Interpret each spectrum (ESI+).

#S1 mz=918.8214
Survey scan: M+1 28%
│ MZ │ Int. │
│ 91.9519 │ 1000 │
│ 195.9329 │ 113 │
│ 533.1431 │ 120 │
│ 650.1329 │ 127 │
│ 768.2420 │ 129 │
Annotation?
No annotation. It comes off at 21.1 min. Collision energy 27.5.

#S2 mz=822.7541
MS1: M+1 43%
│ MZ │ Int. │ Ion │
│ 71.0860 │ 418 │ C5H11+ │
│ 81.0700 │ 212 │ C6H9+ │
│ 83.0858 │ 263 │ C6H11+ │
│ 91.9519 │ 1000 │  │
│ 98.1288 │ 198 │  │
│ 109.1017 │ 218 │ C8H13+ │
│ 111.1176 │ 185 │ C8H15+ │
│ 121.1022 │ 196 │ C9H13+ │
│ 523.4755 │ 436 │ C33H63O4+ │
│ 549.4939 │ 545 │ C35H65O4+ │
│ 577.5190 │ 424 │ C37H69O4+ │
Which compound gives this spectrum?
Lipid: TG 48:1 (C51H96O6, [M+NH4]+). Only the total of carbons and double bonds is known. It comes off at 21.1 min. Collision energy 27.5.

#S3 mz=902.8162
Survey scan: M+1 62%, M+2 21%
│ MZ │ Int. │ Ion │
│ 67.0545 │ 176 │ C5H7+ │
│ 67.0593 │ 49 │  │
│ 69.0702 │ 162 │ C5H9+ │
│ 71.0859 │ 86 │ C5H11+ │
│ 81.0701 │ 320 │ C6H9+ │
│ 83.0858 │ 263 │ C6H11+ │
│ 85.1014 │ 90 │ C6H13+ │
│ 91.9536 │ 53 │  │
│ 93.0702 │ 77 │ C7H9+ │
│ 95.0859 │ 472 │ C7H11+ │
│ 97.1015 │ 209 │ C7H13+ │
│ 107.0859 │ 53 │ C8H11+ │
│ 109.1016 │ 251 │ C8H13+ │
│ 111.1171 │ 91 │ C8H15+ │
│ 121.1017 │ 193 │ C9H13+ │
│ 123.1173 │ 141 │ C9H15+ │
│ 135.1174 │ 171 │ C10H15+ │
│ 137.1331 │ 77 │ C10H17+ │
│ 149.1332 │ 97 │ C11H17+ │
│ 151.1487 │ 48 │ C11H19+ │
│ 247.2427 │ 85 │ C18H31+ │
│ 265.2534 │ 235 │ C18H33O+ │
│ 339.2896 │ 68 │ C21H39O3+ │
│ 577.5215 │ 133 │ C37H69O4+ │
│ 601.5212 │ 254 │ C39H69O4+ │
│ 603.5364 │ 1000 │ C39H71O4+ │
│ 605.5526 │ 278 │ C39H73O4+ │
│ 629.5507 │ 83 │ C41H73O4+ │
What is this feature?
Level 3: TG 54:3 | C57H104O6 | [M+NH4]+. It comes off at 21.2 min. Collision energy 27.5.

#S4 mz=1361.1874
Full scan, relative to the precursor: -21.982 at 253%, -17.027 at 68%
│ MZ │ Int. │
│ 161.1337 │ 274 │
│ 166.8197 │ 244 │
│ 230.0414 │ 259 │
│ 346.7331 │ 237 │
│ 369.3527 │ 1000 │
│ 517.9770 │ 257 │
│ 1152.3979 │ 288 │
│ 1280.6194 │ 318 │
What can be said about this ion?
Unassigned. It comes off at 21.2 min. Collision energy 27.5.

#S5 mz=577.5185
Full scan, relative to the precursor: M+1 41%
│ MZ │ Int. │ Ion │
│ 55.0546 │ 79 │ C4H7+ │
│ 57.0704 │ 590 │ C4H9+ │
│ 67.0546 │ 344 │ C5H7+ │
│ 69.0702 │ 560 │ C5H9+ │
│ 71.0858 │ 673 │ C5H11+ │
│ 81.0701 │ 589 │ C6H9+ │
│ 83.0857 │ 535 │ C6H11+ │
│ 85.1014 │ 402 │ C6H13+ │
│ 91.9480 │ 117 │  │
│ 91.9534 │ 133 │  │
│ 93.0702 │ 121 │ C7H9+ │
│ 95.0858 │ 1000 │ C7H11+ │
│ 97.1016 │ 404 │ C7H13+ │
│ 107.0860 │ 110 │ C8H11+ │
│ 109.1016 │ 704 │ C8H13+ │
│ 111.1172 │ 274 │ C8H15+ │
│ 121.1015 │ 292 │ C9H13+ │
│ 123.1174 │ 243 │ C9H15+ │
│ 135.1173 │ 192 │ C10H15+ │
│ 137.1329 │ 145 │ C10H17+ │
│ 149.1328 │ 135 │ C11H17+ │
│ 151.1493 │ 78 │ C11H19+ │
│ 233.7467 │ 73 │  │
│ 239.2368 │ 127 │ C16H31O+ │
│ 247.2459 │ 72 │  │
│ 265.2531 │ 184 │ C18H33O+ │
│ 424.1938 │ 73 │  │
│ 577.5194 │ 739 │ precursor │
What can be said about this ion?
The ion is C37H69O4+. It comes off at 21.2 min. Collision energy 27.5.

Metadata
Instrument: Thermo Q Exactive Orbitrap
Study design: Mice on different diets (control, high-fat diet, linoleic acid-enriched diet) were treated with dimethyl fumarate or vehicle in an EAE model of multiple sclerosis. Plasma lipidomics tests how diet changes the response to dimethyl fumarate.
Run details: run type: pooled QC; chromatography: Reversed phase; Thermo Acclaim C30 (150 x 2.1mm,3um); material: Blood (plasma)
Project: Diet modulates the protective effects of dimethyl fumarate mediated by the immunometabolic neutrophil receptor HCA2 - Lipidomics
